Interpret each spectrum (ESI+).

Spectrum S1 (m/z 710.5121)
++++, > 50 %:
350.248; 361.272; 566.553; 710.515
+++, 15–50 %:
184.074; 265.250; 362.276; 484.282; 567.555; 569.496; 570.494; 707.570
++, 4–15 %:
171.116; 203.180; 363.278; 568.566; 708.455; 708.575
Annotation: Composition C40H73NO7P+; not identified further. Likely class: Glycerophospholipids. Eluted at 13.0 min.
Assigned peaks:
  m/z 710.515 C40H73NO7P+ precursor
  m/z 570.494 C34H69NO3P+
  m/z 569.496 C38H65O3+
  m/z 484.282 C25H43NO6P+
  m/z 361.272 C23H37O3+
  m/z 350.248 C24H32NO+
  m/z 265.250 C18H33O+
  m/z 203.180 C15H23+
  m/z 171.116 C13H15+

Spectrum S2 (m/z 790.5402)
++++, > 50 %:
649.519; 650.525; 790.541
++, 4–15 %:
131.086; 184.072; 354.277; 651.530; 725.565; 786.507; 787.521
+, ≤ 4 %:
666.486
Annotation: Composition C45H77NO8P+; not identified further. Likely class: Glycerophospholipids. Eluted at 12.9 min.
Assigned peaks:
  m/z 790.541 C45H77NO8P+ precursor
  m/z 650.525 C39H73NO4P+
  m/z 649.519 C43H69O4+
  m/z 184.072 C5H15NO4P+
  m/z 131.086 C10H11+

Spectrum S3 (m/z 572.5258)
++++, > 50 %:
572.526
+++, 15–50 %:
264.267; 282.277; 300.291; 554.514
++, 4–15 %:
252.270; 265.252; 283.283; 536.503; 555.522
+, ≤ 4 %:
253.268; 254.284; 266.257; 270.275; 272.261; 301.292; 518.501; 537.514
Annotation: Ion C34H70NO5+, likely [M+H]+ of C34H69NO5; structure open. Eluted at 12.8 min.
Assigned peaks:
  m/z 572.526 C34H70NO5+ precursor
  m/z 554.514 C34H68NO4+ loss of H2O
  m/z 536.503 C34H66NO3+ loss of 2 H2O
  m/z 300.291 C18H38NO2+
  m/z 282.277 C18H36NO+
  m/z 265.252 C18H33O+
  m/z 264.267 C18H34N+
  m/z 254.284 C17H36N+
  m/z 252.270 C17H34N+

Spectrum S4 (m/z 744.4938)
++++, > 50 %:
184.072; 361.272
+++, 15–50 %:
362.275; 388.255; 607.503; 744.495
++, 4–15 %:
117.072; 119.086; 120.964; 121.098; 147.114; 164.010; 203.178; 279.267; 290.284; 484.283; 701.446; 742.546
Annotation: Composition C41H72NNaO7P+; not identified further. Likely class: Glycerophospholipids. This ion alone may not settle the call. Eluted at 12.8 min.
Assigned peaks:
  m/z 744.495 C41H72NNaO7P+ precursor
  m/z 701.446 C39H67NaO7P+ loss of C2H5N
  m/z 607.503 C39H68NaO3+
  m/z 484.283 C25H43NO6P+
  m/z 388.255 C18H40NNaO4P+
  m/z 290.284 C20H36N+
  m/z 119.086 C9H11+

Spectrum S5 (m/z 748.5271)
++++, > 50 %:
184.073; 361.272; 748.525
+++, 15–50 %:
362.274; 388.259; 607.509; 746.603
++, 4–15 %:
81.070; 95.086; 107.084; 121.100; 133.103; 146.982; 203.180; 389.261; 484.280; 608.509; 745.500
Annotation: Composition C43H75NO7P+; not identified further. Likely class: Glycerophospholipids. Eluted at 12.7 min.
Assigned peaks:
  m/z 748.525 C43H75NO7P+ precursor
  m/z 608.509 C37H71NO3P+
  m/z 607.509 C41H67O3+
  m/z 484.280 C25H43NO6P+
  m/z 361.272 C23H37O3+
  m/z 203.180 C15H23+
  m/z 184.073 C5H15NO4P+
  m/z 121.100 C9H13+
  m/z 107.084 C8H11+
  m/z 95.086 C7H11+
  m/z 81.070 C6H9+

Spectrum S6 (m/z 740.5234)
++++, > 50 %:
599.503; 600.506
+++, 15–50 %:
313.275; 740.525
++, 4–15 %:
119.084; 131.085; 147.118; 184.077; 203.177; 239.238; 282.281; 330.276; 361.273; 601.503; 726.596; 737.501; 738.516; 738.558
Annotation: Composition C41H75NO8P+; not identified further. Likely class: Glycerophospholipids. Eluted at 13.1 min.
Assigned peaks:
  m/z 740.525 C41H75NO8P+ precursor
  m/z 600.506 C35H71NO4P+
  m/z 599.503 C39H67O4+
  m/z 361.273 C23H37O3+
  m/z 330.276 C22H36NO+
  m/z 282.281 C18H36NO+
  m/z 239.238 C16H31O+
  m/z 203.177 C15H23+
  m/z 147.118 C11H15+
  m/z 131.085 C10H11+
  m/z 119.084 C9H11+

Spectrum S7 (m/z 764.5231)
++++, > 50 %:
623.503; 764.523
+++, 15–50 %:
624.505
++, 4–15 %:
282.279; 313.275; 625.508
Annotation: phosphatidylethanolamine; PE 38:6; C43H74NO8P; [M+H]+. Eluted at 12.8 min.
Assigned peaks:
  m/z 764.523 C43H75NO8P+ precursor
  m/z 623.503 C41H67O4+
  m/z 282.279 C18H36NO+

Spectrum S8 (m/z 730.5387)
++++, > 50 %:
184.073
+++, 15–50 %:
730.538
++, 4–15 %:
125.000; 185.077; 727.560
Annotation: Lipid: PC 32:2 (C40H76NO8P, [M+H]+). Eluted at 12.8 min.
Assigned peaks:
  m/z 730.538 C40H77NO8P+ precursor
  m/z 184.073 C5H15NO4P+
  m/z 125.000 C2H6O4P+

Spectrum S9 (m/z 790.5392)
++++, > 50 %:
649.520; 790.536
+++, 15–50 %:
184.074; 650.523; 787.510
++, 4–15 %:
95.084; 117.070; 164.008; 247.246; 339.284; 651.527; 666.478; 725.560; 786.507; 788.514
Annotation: Composition C45H77NO8P+; not identified further. Likely class: Glycerophospholipids. Eluted at 12.9 min.
Assigned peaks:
  m/z 790.536 C45H77NO8P+ precursor
  m/z 666.478 C38H69NO6P+
  m/z 649.520 C43H69O4+
  m/z 117.070 C9H9+
  m/z 95.084 C7H11+

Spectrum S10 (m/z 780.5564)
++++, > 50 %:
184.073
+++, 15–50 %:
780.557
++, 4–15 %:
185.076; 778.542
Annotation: Ion C44H79NO8P+, likely [M+H]+ of C44H78NO8P; structure open. Likely class: Glycerophospholipids. Eluted at 13.0 min.
Assigned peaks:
  m/z 780.557 C44H79NO8P+ precursor
  m/z 184.073 C5H15NO4P+

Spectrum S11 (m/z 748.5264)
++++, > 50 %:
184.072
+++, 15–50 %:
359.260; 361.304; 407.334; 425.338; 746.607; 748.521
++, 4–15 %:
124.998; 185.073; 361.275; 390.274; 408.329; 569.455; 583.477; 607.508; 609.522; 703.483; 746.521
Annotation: Best ion formula, uncertain: C43H75NO7P+. Likely class: Glycerophospholipids. Eluted at 13.0 min.
Assigned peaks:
  m/z 748.521 C43H75NO7P+ precursor
  m/z 609.522 C41H69O3+
  m/z 607.508 C41H67O3+
  m/z 390.274 C20H41NO4P+
  m/z 184.072 C5H15NO4P+

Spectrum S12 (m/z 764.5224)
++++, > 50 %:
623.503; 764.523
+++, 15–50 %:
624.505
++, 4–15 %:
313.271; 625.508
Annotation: Lipid: PE 38:6 (C43H74NO8P, [M+H]+). Eluted at 12.8 min.
Assigned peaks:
  m/z 764.523 C43H75NO8P+ precursor
  m/z 623.503 C41H67O4+
  m/z 313.271 C19H37O3+

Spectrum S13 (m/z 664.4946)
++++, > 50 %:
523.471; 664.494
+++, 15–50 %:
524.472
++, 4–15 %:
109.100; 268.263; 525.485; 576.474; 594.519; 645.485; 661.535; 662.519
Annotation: Composition C35H71NO8P+; not identified further. Likely class: Glycerophospholipids. Eluted at 12.9 min.
Assigned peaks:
  m/z 664.494 C35H71NO8P+ precursor
  m/z 576.474 C32H67NO5P+ loss of C3H4O3
  m/z 525.485 C33H65O4+
  m/z 523.471 C33H63O4+
  m/z 268.263 C17H34NO+
  m/z 109.100 C8H13+

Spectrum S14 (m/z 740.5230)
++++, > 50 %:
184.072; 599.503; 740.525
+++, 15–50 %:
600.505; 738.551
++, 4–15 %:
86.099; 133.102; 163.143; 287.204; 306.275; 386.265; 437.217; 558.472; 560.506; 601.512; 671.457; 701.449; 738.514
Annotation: Composition C41H75NO8P+; not identified further. Likely class: Glycerophospholipids. Eluted at 12.6 min.
Assigned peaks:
  m/z 740.525 C41H75NO8P+ precursor
  m/z 671.457 C37H68O8P+ loss of C4H7N
  m/z 599.503 C39H67O4+
  m/z 184.072 C5H15NO4P+
  m/z 133.102 C10H13+

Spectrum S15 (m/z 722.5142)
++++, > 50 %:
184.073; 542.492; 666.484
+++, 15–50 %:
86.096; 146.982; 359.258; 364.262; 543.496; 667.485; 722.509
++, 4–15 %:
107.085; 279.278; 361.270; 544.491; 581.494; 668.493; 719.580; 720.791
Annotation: Composition C41H73NO7P+; not identified further. Likely class: Glycerophospholipids. Eluted at 12.7 min.
Assigned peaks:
  m/z 722.509 C41H73NO7P+ precursor
  m/z 668.493 C38H71NO6P+ loss of C3H2O
  m/z 666.484 C38H69NO6P+ loss of C3H4O
  m/z 581.494 C39H65O3+
  m/z 542.492 C36H64NO2+
  m/z 361.270 C23H37O3+
  m/z 359.258 C23H35O3+
  m/z 184.073 C5H15NO4P+
  m/z 107.085 C8H11+
  m/z 86.096 C5H12N+

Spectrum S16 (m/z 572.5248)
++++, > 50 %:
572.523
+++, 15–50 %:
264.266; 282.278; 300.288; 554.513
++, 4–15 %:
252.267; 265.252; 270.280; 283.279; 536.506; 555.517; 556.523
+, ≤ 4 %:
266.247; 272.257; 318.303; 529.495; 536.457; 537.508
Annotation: Ion C34H70NO5+, likely [M+H]+ of C34H69NO5; structure open. Eluted at 12.8 min.
Assigned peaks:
  m/z 572.523 C34H70NO5+ precursor
  m/z 554.513 C34H68NO4+ loss of H2O
  m/z 536.506 C34H66NO3+ loss of 2 H2O
  m/z 300.288 C18H38NO2+
  m/z 282.278 C18H36NO+
  m/z 272.257 C16H34NO2+
  m/z 270.280 C17H36NO+
  m/z 266.247 C17H32NO+
  m/z 265.252 C18H33O+
  m/z 264.266 C18H34N+
  m/z 252.267 C17H34N+

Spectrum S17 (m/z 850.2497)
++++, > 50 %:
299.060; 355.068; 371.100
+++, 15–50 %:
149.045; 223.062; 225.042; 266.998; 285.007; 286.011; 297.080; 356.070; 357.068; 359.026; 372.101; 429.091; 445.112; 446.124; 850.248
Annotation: Unknown. Eluted at 12.6 min.

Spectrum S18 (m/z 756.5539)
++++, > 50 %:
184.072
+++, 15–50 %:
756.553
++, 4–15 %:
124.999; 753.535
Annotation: Fragments are those of a phosphatidylcholine. Mass fits PC 34:3, C42H78NO8P, as [M+H]+. Eluted at 13.0 min.
Assigned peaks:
  m/z 756.553 C42H79NO8P+ precursor
  m/z 184.072 C5H15NO4P+
  m/z 124.999 C2H6O4P+

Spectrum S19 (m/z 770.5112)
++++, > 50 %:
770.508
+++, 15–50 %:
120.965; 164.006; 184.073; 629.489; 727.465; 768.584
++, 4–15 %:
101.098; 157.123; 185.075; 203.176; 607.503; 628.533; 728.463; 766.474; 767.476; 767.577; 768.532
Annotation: Composition C43H74NNaO7P+; not identified further. Likely class: Glycerophospholipids. This ion alone may not settle the call. Eluted at 12.7 min.
Assigned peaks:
  m/z 770.508 C43H74NNaO7P+ precursor
  m/z 728.463 C40H68NNaO7P+ loss of C3H6
  m/z 727.465 C41H69NaO7P+ loss of C2H5N
  m/z 157.123 C9H17O2+

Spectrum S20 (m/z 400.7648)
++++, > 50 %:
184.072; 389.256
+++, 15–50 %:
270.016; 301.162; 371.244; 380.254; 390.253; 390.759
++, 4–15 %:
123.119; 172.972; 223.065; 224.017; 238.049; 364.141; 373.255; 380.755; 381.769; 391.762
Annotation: Unassigned. Eluted at 12.7 min.

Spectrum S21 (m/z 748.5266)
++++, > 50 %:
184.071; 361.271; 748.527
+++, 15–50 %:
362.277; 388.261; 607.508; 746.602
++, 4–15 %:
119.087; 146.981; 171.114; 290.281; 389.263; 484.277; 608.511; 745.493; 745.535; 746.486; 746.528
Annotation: Composition C43H75NO7P+; not identified further. Likely class: Glycerophospholipids. Eluted at 12.7 min.
Assigned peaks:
  m/z 748.527 C43H75NO7P+ precursor
  m/z 608.511 C37H71NO3P+
  m/z 607.508 C41H67O3+
  m/z 484.277 C25H43NO6P+
  m/z 361.271 C23H37O3+
  m/z 290.281 C20H36N+
  m/z 184.071 C5H15NO4P+
  m/z 119.087 C9H11+

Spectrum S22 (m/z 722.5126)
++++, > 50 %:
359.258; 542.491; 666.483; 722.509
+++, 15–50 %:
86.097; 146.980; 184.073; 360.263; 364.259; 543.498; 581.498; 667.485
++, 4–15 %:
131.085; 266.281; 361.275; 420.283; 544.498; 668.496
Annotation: Composition C41H73NO7P+; not identified further. Likely class: Glycerophospholipids. Eluted at 12.7 min.
Assigned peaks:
  m/z 722.509 C41H73NO7P+ precursor
  m/z 668.496 C38H71NO6P+ loss of C3H2O
  m/z 666.483 C38H69NO6P+ loss of C3H4O
  m/z 542.491 C36H64NO2+
  m/z 420.283 C21H43NO5P+
  m/z 361.275 C23H37O3+
  m/z 359.258 C23H35O3+
  m/z 184.073 C5H15NO4P+
  m/z 131.085 C10H11+
  m/z 86.097 C5H12N+

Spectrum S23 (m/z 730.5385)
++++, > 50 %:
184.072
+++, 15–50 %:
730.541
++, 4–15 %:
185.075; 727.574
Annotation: phosphatidylcholine; PC 32:2; C40H76NO8P; [M+H]+. Sum composition; the individual chains are not resolved. Eluted at 12.8 min.
Assigned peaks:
  m/z 730.541 C40H77NO8P+ precursor
  m/z 184.072 C5H15NO4P+

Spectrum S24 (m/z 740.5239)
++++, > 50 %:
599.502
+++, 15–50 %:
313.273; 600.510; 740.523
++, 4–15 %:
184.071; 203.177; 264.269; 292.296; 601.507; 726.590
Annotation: Composition C41H75NO8P+; not identified further. Likely class: Glycerophospholipids. Eluted at 13.1 min.
Assigned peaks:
  m/z 740.523 C41H75NO8P+ precursor
  m/z 600.510 C35H71NO4P+
  m/z 599.502 C39H67O4+
  m/z 313.273 C19H37O3+
  m/z 264.269 C18H34N+
  m/z 203.177 C15H23+
  m/z 184.071 C5H15NO4P+

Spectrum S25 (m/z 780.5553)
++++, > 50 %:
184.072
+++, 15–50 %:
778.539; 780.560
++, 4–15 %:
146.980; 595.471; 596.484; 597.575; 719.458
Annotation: Ion C44H79NO8P+, likely [M+H]+ of C44H78NO8P; structure open. Likely class: Glycerophospholipids. Eluted at 13.1 min.
Assigned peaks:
  m/z 780.560 C44H79NO8P+ precursor
  m/z 184.072 C5H15NO4P+

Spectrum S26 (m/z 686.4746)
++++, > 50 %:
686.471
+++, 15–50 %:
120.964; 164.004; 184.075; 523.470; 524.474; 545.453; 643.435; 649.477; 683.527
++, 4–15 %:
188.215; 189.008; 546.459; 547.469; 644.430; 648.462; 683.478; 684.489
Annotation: Composition C35H70NNaO8P+; not identified further. Likely class: Glycerophospholipids. This ion alone may not settle the call. Eluted at 12.7 min.
Assigned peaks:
  m/z 686.471 C35H70NNaO8P+ precursor
  m/z 649.477 C35H70O8P+ loss of NNa
  m/z 648.462 C34H67NO8P+ loss of CH3Na
  m/z 644.430 C32H64NNaO8P+ loss of C3H6
  m/z 643.435 C33H65NaO8P+ loss of C2H5N
  m/z 547.469 C33H64NaO4+
  m/z 545.453 C33H62NaO4+
  m/z 184.075 C12H10NO+

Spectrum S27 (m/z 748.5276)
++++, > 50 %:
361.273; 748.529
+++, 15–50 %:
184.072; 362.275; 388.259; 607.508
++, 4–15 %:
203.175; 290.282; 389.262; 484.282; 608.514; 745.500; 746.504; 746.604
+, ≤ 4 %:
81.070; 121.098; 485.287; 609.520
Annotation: Composition C43H75NO7P+; not identified further. Likely class: Glycerophospholipids. Eluted at 12.7 min.
Assigned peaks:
  m/z 748.529 C43H75NO7P+ precursor
  m/z 607.508 C41H67O3+
  m/z 484.282 C25H43NO6P+
  m/z 361.273 C23H37O3+
  m/z 290.282 C20H36N+
  m/z 184.072 C5H15NO4P+
  m/z 81.070 C6H9+

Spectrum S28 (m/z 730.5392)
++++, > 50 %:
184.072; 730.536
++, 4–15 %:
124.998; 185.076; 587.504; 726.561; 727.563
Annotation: Level 3: PC 32:2 | C40H76NO8P | [M+H]+. Eluted at 13.0 min.
Assigned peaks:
  m/z 730.536 C40H77NO8P+ precursor
  m/z 587.504 C38H67O4+
  m/z 184.072 C5H15NO4P+

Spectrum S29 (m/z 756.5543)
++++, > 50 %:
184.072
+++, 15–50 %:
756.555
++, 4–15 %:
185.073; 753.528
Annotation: Lipid: PC 34:3 (C42H78NO8P, [M+H]+). Eluted at 13.0 min.
Assigned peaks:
  m/z 756.555 C42H79NO8P+ precursor
  m/z 184.072 C5H15NO4P+

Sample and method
Sample origin: Mus musculus
Instrument: maXis
Study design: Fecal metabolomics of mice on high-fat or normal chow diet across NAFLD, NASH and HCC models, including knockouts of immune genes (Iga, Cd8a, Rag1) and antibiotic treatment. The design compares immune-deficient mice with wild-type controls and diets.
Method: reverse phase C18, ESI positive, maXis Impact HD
Genotype: wild type
Treatment: high-fat diet
Time: 6 months
Health: NASH, obesity
Antibiotics: none
Material: feces
Extract: ethanol-water (9:1)
Strain: C57Bl/6
Data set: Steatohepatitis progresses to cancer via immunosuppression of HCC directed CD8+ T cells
